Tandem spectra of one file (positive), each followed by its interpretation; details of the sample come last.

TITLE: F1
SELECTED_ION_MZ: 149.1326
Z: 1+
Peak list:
149.1325 [1.000] [C11H17+ (precursor)], 140.9510 [0.055]
129.9792 [0.035], 121.1012 [0.364] [C9H13+]
121.0284 [0.248], 111.9687 [0.037]
110.0837 [0.133], 109.0757 [0.170]
109.0224 [0.142], 107.9600 [0.032]
107.0855 [0.535] [C8H11+], 105.0698 [0.032] [C8H9+]
105.0335 [0.038], 95.0857 [0.039] [C7H11+]
95.0308 [0.044], 93.0700 [0.677] [C7H9+]
91.0542 [0.057] [C7H7+], 86.0257 [0.160]
86.0065 [0.206], 81.0701 [0.307] [C6H9+]
79.0545 [0.240] [C6H7+], 79.0180 [0.030]
77.0206 [0.035], 77.0014 [0.044]
69.0702 [0.105] [C5H9+], 67.9353 [0.057]
67.0545 [0.056] [C5H7+], 65.0391 [0.039] [C5H5+]
Assignment: The ion is C11H17+. Eluted at 327 s.

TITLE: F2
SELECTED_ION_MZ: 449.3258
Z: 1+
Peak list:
449.3258 [0.127] [C27H45O5+ (precursor)], 431.3155 [0.217] [C27H43O4+]
373.2736 [0.071] [C24H37O3+], 290.2191 [0.076]
289.2157 [0.891] [C19H29O2+], 272.2089 [0.090]
271.2053 [1.000] [C19H27O+], 254.1987 [0.042]
253.1949 [0.323], 159.1169 [0.090] [C12H15+]
147.1167 [0.086] [C11H15+], 145.1011 [0.143] [C11H13+]
113.0597 [0.084] [C6H9O2+], 107.0855 [0.047] [C8H11+]
85.0649 [0.095] [C5H9O+]
Assignment: The ion is C27H45O5+. Likely class: Steroids and steroid derivatives. Eluted at 348 s.

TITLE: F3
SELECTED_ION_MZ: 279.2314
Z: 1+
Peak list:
279.2311 [0.318] [C18H31O2+ (precursor)], 209.1534 [0.042] [C13H21O2+]
195.1378 [0.047] [C12H19O2+], 173.1323 [0.107]
163.1481 [0.044] [C12H19+], 159.1167 [0.061]
151.1482 [0.065] [C11H19+], 149.1326 [0.071] [C11H17+]
147.1168 [0.051] [C11H15+], 137.1323 [0.176] [C10H17+]
135.1167 [0.115] [C10H15+], 133.1010 [0.052] [C10H13+]
131.0855 [0.058] [C10H11+], 123.1167 [0.239] [C9H15+]
121.1010 [0.127] [C9H13+], 119.0853 [0.052] [C9H11+]
109.1011 [0.392] [C8H13+], 107.0854 [0.103] [C8H11+]
97.1011 [0.041] [C7H13+], 95.0854 [1.000] [C7H11+]
93.0698 [0.118] [C7H9+], 85.0649 [0.060] [C5H9O+]
83.0855 [0.075] [C6H11+], 81.0700 [0.982] [C6H9+]
79.0543 [0.067] [C6H7+], 69.0701 [0.089] [C5H9+]
67.0545 [0.720] [C5H7+], 55.0546 [0.042] [C4H7+]
Assignment: The ion is C18H31O2+. Likely class: Fatty Acyls. Eluted at 381 s.

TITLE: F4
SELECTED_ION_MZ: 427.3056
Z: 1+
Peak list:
263.2370 [0.115] [C18H31O+], 245.2261 [0.073] [C18H29+]
149.1326 [0.085] [C11H17+], 147.1171 [0.072] [C11H15+]
135.1162 [0.089] [C10H15+], 133.1012 [0.085] [C10H13+]
129.0545 [1.000] [C6H9O3+], 123.1165 [0.096] [C9H15+]
121.1013 [0.124] [C9H13+], 111.1170 [0.096] [C8H15+]
111.0439 [0.301] [C6H7O2+], 109.1012 [0.313] [C8H13+]
99.0437 [0.081] [C5H7O2+], 97.1013 [0.119] [C7H13+]
95.0855 [0.544] [C7H11+], 93.0698 [0.090] [C7H9+]
85.0283 [0.080] [C4H5O2+], 83.0855 [0.206] [C6H11+]
83.0492 [0.469] [C5H7O+], 81.0699 [0.483] [C6H9+]
81.0337 [0.291] [C5H5O+], 71.0859 [0.078] [C5H11+]
69.0702 [0.137] [C5H9+], 69.0338 [0.752] [C4H5O+]
67.0545 [0.276] [C5H7+], 57.0704 [0.078] [C4H9+]
57.0340 [0.230] [C3H5O+], 55.0547 [0.129] [C4H7+]
Assignment: The ion is C24H43O6+. Likely class: Fatty Acyls. Eluted at 383 s.
Ranked candidates: 0.09 CCCCCC=CCC=CCCCCCCCC(=O)OC(CO)C1OCC(O)C1O as [M+H]+; 0.04 CCCCCCC(O)CC=CCCCCCCCC(=O)OC(CO)C1OCC(O)C1O as [M+H-H2O]+; 0.87 not listed

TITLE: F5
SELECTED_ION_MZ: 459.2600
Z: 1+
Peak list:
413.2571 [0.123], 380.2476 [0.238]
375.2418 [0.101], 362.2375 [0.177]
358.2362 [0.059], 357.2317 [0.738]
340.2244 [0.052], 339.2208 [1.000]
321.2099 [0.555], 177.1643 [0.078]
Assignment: Unknown. Eluted at 387 s.

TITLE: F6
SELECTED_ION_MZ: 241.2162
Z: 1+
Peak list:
223.2063 [0.302] [C15H27O+], 209.1902 [0.173] [C14H25O+]
205.1952 [0.330] [C15H25+], 200.2005 [0.295]
191.1787 [0.191] [C14H23+], 149.1323 [0.378]
135.1167 [0.639], 125.0960 [0.144] [C8H13O+]
123.1169 [0.288] [C9H15+], 121.1011 [0.415] [C9H13+]
111.1167 [0.214] [C8H15+], 111.0804 [0.221] [C7H11O+]
109.1012 [0.576] [C8H13+], 107.0854 [0.304] [C8H11+]
100.0756 [0.144], 97.1012 [0.573] [C7H13+]
97.0649 [0.333] [C6H9O+], 95.0855 [0.625] [C7H11+]
93.0699 [0.258] [C7H9+], 85.1011 [0.171] [C6H13+]
83.0856 [0.806] [C6H11+], 81.0700 [0.607] [C6H9+]
79.0543 [0.141] [C6H7+], 71.0857 [0.214] [C5H11+]
69.0702 [1.000] [C5H9+], 67.0545 [0.291] [C5H7+]
57.0703 [0.492] [C4H9+], 55.0547 [0.365] [C4H7+]
Assignment: The ion is C15H29O2+. Eluted at 408 s.

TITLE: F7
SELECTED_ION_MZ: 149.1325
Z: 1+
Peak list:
149.1325 [1.000] [C11H17+ (precursor)], 133.0758 [0.040]
122.0972 [0.029], 121.1012 [0.228] [C9H13+]
121.0283 [0.098], 111.9681 [0.041]
110.0839 [0.071], 109.0759 [0.065]
109.0224 [0.065], 108.0810 [0.023]
108.0554 [0.038], 107.0855 [0.463] [C8H11+]
95.0854 [0.039] [C7H11+], 93.0699 [0.551] [C7H9+]
91.0541 [0.038] [C7H7+], 86.0065 [0.093]
81.0701 [0.321] [C6H9+], 79.0544 [0.198] [C6H7+]
69.0702 [0.093] [C5H9+], 67.0545 [0.104] [C5H7+]
Assignment: The ion is C11H17+. Eluted at 422 s.

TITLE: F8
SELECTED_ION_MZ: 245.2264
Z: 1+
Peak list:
245.2264 [1.000] [C18H29+ (precursor)], 203.1793 [0.028] [C15H23+]
189.1637 [0.152] [C14H21+], 177.1639 [0.027] [C13H21+]
175.1483 [0.224] [C13H19+], 163.1484 [0.214] [C12H19+]
161.1323 [0.253] [C12H17+], 149.1329 [0.168] [C11H17+]
147.1167 [0.219] [C11H15+], 137.1326 [0.027] [C10H17+]
135.1168 [0.188] [C10H15+], 133.1012 [0.262] [C10H13+]
123.1167 [0.107] [C9H15+], 121.1013 [0.320] [C9H13+]
119.0855 [0.160] [C9H11+], 109.1013 [0.132] [C8H13+]
107.0854 [0.203] [C8H11+], 105.0701 [0.151] [C8H9+]
95.0856 [0.246] [C7H11+], 93.0700 [0.170] [C7H9+]
91.0543 [0.121] [C7H7+], 83.0857 [0.050] [C6H11+]
81.0700 [0.201] [C6H9+], 79.0544 [0.069] [C6H7+]
69.0703 [0.093] [C5H9+], 67.0546 [0.140] [C5H7+]
57.0704 [0.052] [C4H9+], 55.0547 [0.032] [C4H7+]
Assignment: The ion is C18H29+. Possibly formed in the source. Eluted at 424 s.

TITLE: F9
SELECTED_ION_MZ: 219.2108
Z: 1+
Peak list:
219.2109 [1.000] [C16H27+ (precursor)], 178.9494 [0.047]
172.9532 [0.054], 163.1482 [0.203] [C12H19+]
155.9332 [0.247], 149.1323 [0.375] [C11H17+]
137.9224 [0.102], 137.1324 [0.061] [C10H17+]
135.1168 [0.653] [C10H15+], 127.9540 [0.040]
123.1168 [0.073] [C9H15+], 122.0835 [0.046]
121.1014 [0.494] [C9H13+], 113.9631 [0.051]
109.1012 [0.077] [C8H13+], 107.0854 [0.313] [C8H11+]
95.0857 [0.306] [C7H11+], 93.0698 [0.357] [C7H9+]
83.0857 [0.062] [C6H11+], 82.9455 [0.041]
81.0701 [0.426] [C6H9+], 79.0546 [0.239] [C6H7+]
69.0703 [0.086] [C5H9+], 67.0546 [0.203] [C5H7+]
60.9459 [0.040], 59.0609 [0.041]
57.0704 [0.166] [C4H9+]
Assignment: The ion is C16H27+. Eluted at 433 s.

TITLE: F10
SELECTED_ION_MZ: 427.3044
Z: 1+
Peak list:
427.3031 [1.000] [C24H43O6+ (precursor)], 418.7298 [0.026]
391.3230 [0.039], 380.1045 [0.025]
324.3260 [0.169], 263.2368 [0.053] [C18H31O+]
149.1329 [0.041] [C11H17+], 147.1169 [0.028] [C11H15+]
129.0546 [0.134] [C6H9O3+], 123.1168 [0.051] [C9H15+]
121.1017 [0.044] [C9H13+], 111.1169 [0.049] [C8H15+]
111.0439 [0.027] [C6H7O2+], 109.1012 [0.086] [C8H13+]
97.1011 [0.086] [C7H13+], 95.0858 [0.216] [C7H11+]
85.1012 [0.038] [C6H13+], 85.0285 [0.122] [C4H5O2+]
83.0857 [0.112] [C6H11+], 83.0493 [0.097] [C5H7O+]
81.0701 [0.129] [C6H9+], 71.0859 [0.030] [C5H11+]
69.0702 [0.110] [C5H9+], 69.0338 [0.163] [C4H5O+]
67.0546 [0.089] [C5H7+], 57.0703 [0.054] [C4H9+]
57.0340 [0.026] [C3H5O+], 55.0548 [0.037] [C4H7+]
Assignment: The ion is C24H43O6+. Likely class: Fatty Acyls. Eluted at 434 s.
Ranked candidates: 0.09 CCCCCC=CCC=CCCCCCCCC(=O)OC(CO)C1OCC(O)C1O as [M+H]+; 0.04 CCCCCCC(O)CC=CCCCCCCCC(=O)OC(CO)C1OCC(O)C1O as [M+H-H2O]+; 0.87 not listed

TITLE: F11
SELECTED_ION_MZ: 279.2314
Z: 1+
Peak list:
279.2313 [0.492] [C18H31O2+ (precursor)], 263.2365 [0.106]
261.2208 [0.191] [C18H29O+], 245.2262 [0.125]
243.2105 [0.062] [C18H27+], 161.1326 [0.069] [C12H17+]
149.1325 [0.068] [C11H17+], 149.0960 [0.079] [C10H13O+]
147.1169 [0.104] [C11H15+], 139.0752 [0.118] [C8H11O2+]
137.1324 [0.163] [C10H17+], 135.1167 [0.115] [C10H15+]
133.1010 [0.112] [C10H13+], 123.1167 [0.439] [C9H15+]
123.0805 [0.062] [C8H11O+], 121.1011 [0.162] [C9H13+]
119.0854 [0.072] [C9H11+], 109.1011 [0.680] [C8H13+]
107.0855 [0.113] [C8H11+], 97.1011 [0.095] [C7H13+]
95.0855 [0.970] [C7H11+], 93.0698 [0.145] [C7H9+]
83.0856 [0.125] [C6H11+], 81.0700 [1.000] [C6H9+]
79.0544 [0.062] [C6H7+], 69.0701 [0.163] [C5H9+]
67.0546 [0.722] [C5H7+], 55.0547 [0.069] [C4H7+]
Assignment: The ion is C18H31O2+. Likely class: Fatty Acyls. Eluted at 452 s.

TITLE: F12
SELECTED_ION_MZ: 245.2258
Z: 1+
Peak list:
245.2255 [1.000] [C18H29+ (precursor)], 221.1839 [0.049]
193.0392 [0.055], 189.1640 [0.108] [C14H21+]
188.0661 [0.054], 180.0630 [0.054]
175.1474 [0.279] [C13H19+], 171.0289 [0.058]
163.1484 [0.082] [C12H19+], 161.1324 [0.308] [C12H17+]
147.1167 [0.351] [C11H15+], 135.1166 [0.108] [C10H15+]
133.1011 [0.449] [C10H13+], 121.1010 [0.241] [C9H13+]
119.0858 [0.095] [C9H11+], 109.1010 [0.064] [C8H13+]
107.0857 [0.083] [C8H11+], 105.0697 [0.249] [C8H9+]
95.0856 [0.229] [C7H11+], 93.0699 [0.128] [C7H9+]
91.0540 [0.118] [C7H7+], 81.0701 [0.120] [C6H9+]
69.0703 [0.074] [C5H9+], 67.0545 [0.082] [C5H7+]
57.0704 [0.099] [C4H9+]
Assignment: The ion is C18H29+. Possibly formed in the source. Eluted at 456 s.

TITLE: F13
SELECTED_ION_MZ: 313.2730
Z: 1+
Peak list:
313.2735 [1.000] [C19H37O3+ (precursor)], 280.2354 [0.029]
272.2856 [0.037], 271.2823 [0.190]
257.2472 [0.069] [C16H33O2+], 239.2369 [0.038] [C16H31O+]
123.1167 [0.095] [C9H15+], 109.1012 [0.199] [C8H13+]
103.0754 [0.040] [C5H11O2+], 97.1011 [0.105] [C7H13+]
95.0854 [0.359] [C7H11+], 89.0597 [0.064]
85.1012 [0.328] [C6H13+], 83.0856 [0.213] [C6H11+]
82.0733 [0.027], 81.0700 [0.263] [C6H9+]
71.0858 [0.520] [C5H11+], 69.0702 [0.151] [C5H9+]
67.0546 [0.138] [C5H7+], 57.0703 [0.679] [C4H9+]
57.0340 [0.203] [C3H5O+], 55.0547 [0.057] [C4H7+]
Assignment: The ion is C19H37O3+. Likely class: Glycerolipids. Eluted at 470 s.

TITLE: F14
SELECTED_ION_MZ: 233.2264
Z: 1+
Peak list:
233.2256 [1.000] [C17H29+ (precursor)], 191.1298 [0.103]
163.1473 [0.143] [C12H19+], 151.1488 [0.136] [C11H19+]
149.1327 [0.433] [C11H17+], 135.1167 [0.949] [C10H15+]
123.1162 [0.091] [C9H15+], 121.8757 [0.110]
121.1013 [0.996] [C9H13+], 109.1010 [0.221] [C8H13+]
107.9597 [0.393], 107.0855 [0.177] [C8H11+]
95.0853 [0.702] [C7H11+], 93.0699 [0.381] [C7H9+]
81.0701 [0.460] [C6H9+], 79.0543 [0.202] [C6H7+]
69.0700 [0.117] [C5H9+], 68.8866 [0.079]
67.0545 [0.218] [C5H7+], 59.0497 [0.082]
Assignment: The ion is C17H29+. Eluted at 478 s.

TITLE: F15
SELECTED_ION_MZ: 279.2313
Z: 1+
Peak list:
279.2315 [0.826] [C18H31O2+ (precursor)], 263.2372 [0.136]
219.0578 [0.063], 204.0435 [0.062]
149.1327 [0.133] [C11H17+], 149.0233 [0.163]
147.1167 [0.055] [C11H15+], 137.1325 [0.143] [C10H17+]
135.1166 [0.246] [C10H15+], 123.1169 [0.264] [C9H15+]
121.1010 [0.192] [C9H13+], 111.1169 [0.081] [C8H15+]
109.1011 [0.480] [C8H13+], 107.0853 [0.184] [C8H11+]
97.1012 [0.277] [C7H13+], 97.0647 [0.073] [C6H9O+]
95.0855 [1.000] [C7H11+], 93.0698 [0.246] [C7H9+]
85.1011 [0.066] [C6H13+], 83.0855 [0.263] [C6H11+]
81.0700 [0.791] [C6H9+], 81.0336 [0.066] [C5H5O+]
79.0544 [0.075] [C6H7+], 71.0857 [0.186] [C5H11+]
69.0701 [0.300] [C5H9+], 67.0546 [0.611] [C5H7+]
57.0703 [0.260] [C4H9+], 55.0546 [0.140] [C4H7+]
Assignment: The ion is C18H31O2+. Likely class: Fatty Acyls. Eluted at 483 s.

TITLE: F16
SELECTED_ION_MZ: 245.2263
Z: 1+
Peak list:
245.2262 [1.000] [C18H29+ (precursor)], 209.1538 [0.099]
187.0974 [0.072], 175.1479 [0.127] [C13H19+]
173.1329 [0.067] [C13H17+], 163.1480 [0.228] [C12H19+]
161.1323 [0.276] [C12H17+], 149.1323 [0.065] [C11H17+]
147.1164 [0.144] [C11H15+], 143.0544 [0.072]
133.1012 [0.463] [C10H13+], 121.1011 [0.289] [C9H13+]
119.0855 [0.252] [C9H11+], 107.9500 [0.067]
107.0854 [0.211] [C8H11+], 105.0696 [0.096] [C8H9+]
97.1011 [0.082] [C7H13+], 95.0854 [0.242] [C7H11+]
93.0698 [0.110] [C7H9+], 91.0543 [0.096] [C7H7+]
83.0854 [0.108] [C6H11+], 81.0700 [0.362] [C6H9+]
79.0544 [0.105] [C6H7+], 69.0702 [0.146] [C5H9+]
67.0546 [0.123] [C5H7+], 57.0704 [0.098] [C4H9+]
56.9653 [0.063], 55.0546 [0.078] [C4H7+]
Assignment: The ion is C18H29+. Eluted at 489 s.

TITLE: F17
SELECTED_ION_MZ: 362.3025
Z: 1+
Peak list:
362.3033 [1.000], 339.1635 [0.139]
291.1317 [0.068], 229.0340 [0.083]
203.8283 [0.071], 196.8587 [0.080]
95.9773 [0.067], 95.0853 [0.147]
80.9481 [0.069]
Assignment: No annotation. Eluted at 497 s.

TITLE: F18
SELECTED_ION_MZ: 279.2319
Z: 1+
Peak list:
279.2315 [0.559] [C18H31O2+ (precursor)], 219.0570 [0.060]
204.0443 [0.111], 173.1322 [0.074]
161.1324 [0.072] [C12H17+], 156.0124 [0.074]
151.1480 [0.069] [C11H19+], 149.1322 [0.090] [C11H17+]
149.0241 [0.087], 147.1162 [0.073] [C11H15+]
137.1320 [0.104] [C10H17+], 135.1167 [0.176] [C10H15+]
133.1003 [0.063] [C10H13+], 124.0866 [0.090]
123.1167 [0.182] [C9H15+], 121.1012 [0.067] [C9H13+]
109.1012 [0.467] [C8H13+], 109.0648 [0.060] [C7H9O+]
107.0852 [0.222] [C8H11+], 97.1011 [0.100] [C7H13+]
95.0855 [0.890] [C7H11+], 93.0699 [0.092] [C7H9+]
91.0540 [0.070] [C7H7+], 83.0855 [0.183] [C6H11+]
81.0701 [1.000] [C6H9+], 69.0702 [0.115] [C5H9+]
67.0546 [0.695] [C5H7+], 57.0703 [0.085] [C4H9+]
Assignment: The ion is C18H31O2+. Likely class: Fatty Acyls. Eluted at 514 s.

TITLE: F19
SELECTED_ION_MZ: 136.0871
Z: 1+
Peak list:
136.0867 [1.000] [C7H10N3+ (precursor)], 120.0442 [0.057]
119.0605 [0.111] [C7H7N2+], 109.0761 [0.539] [C6H9N2+]
108.0806 [0.034], 107.0851 [0.038]
96.0682 [0.093], 96.0554 [0.051] [C4H6N3+]
95.0854 [0.038], 95.0604 [0.220] [C5H7N2+]
94.0652 [0.121] [C6H8N+], 93.0698 [0.033]
91.0542 [0.061], 81.0698 [0.040] [C6H9+]
79.0543 [0.031] [C6H7+], 68.0497 [0.041] [C4H6N+]
Assignment: The ion is C7H10N3+. Eluted at 516 s.

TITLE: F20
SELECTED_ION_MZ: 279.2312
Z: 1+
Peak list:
279.2318 [0.573] [C18H31O2+ (precursor)], 261.2219 [0.061] [C18H29O+]
257.0204 [0.067], 243.2103 [0.061] [C18H27+]
219.0564 [0.070], 204.0443 [0.074]
179.1297 [0.052], 173.1330 [0.111]
149.0238 [0.062], 147.1170 [0.090] [C11H15+]
137.1323 [0.080] [C10H17+], 135.1167 [0.102] [C10H15+]
131.0860 [0.051] [C10H11+], 123.1168 [0.226] [C9H15+]
121.1015 [0.075] [C9H13+], 109.1012 [0.264] [C8H13+]
107.8953 [0.056], 107.0852 [0.191] [C8H11+]
97.1009 [0.072] [C7H13+], 95.0856 [1.000] [C7H11+]
93.0696 [0.109] [C7H9+], 85.1013 [0.050] [C6H13+]
83.0855 [0.071] [C6H11+], 81.0701 [0.972] [C6H9+]
69.0701 [0.057] [C5H9+], 67.0546 [0.661] [C5H7+]
57.0704 [0.095] [C4H9+], 55.0547 [0.094] [C4H7+]
Assignment: The ion is C18H31O2+. Likely class: Fatty Acyls. Eluted at 547 s.

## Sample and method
Organism or sample type: Mus musculus
Instrument: Q Exactive
Strain: C57BL/6N
Material: serum
Method: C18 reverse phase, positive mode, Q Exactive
Treatment: sleep deprivation
Extract: methanol-water (4:1)
Data set: ONR Primary - plasma
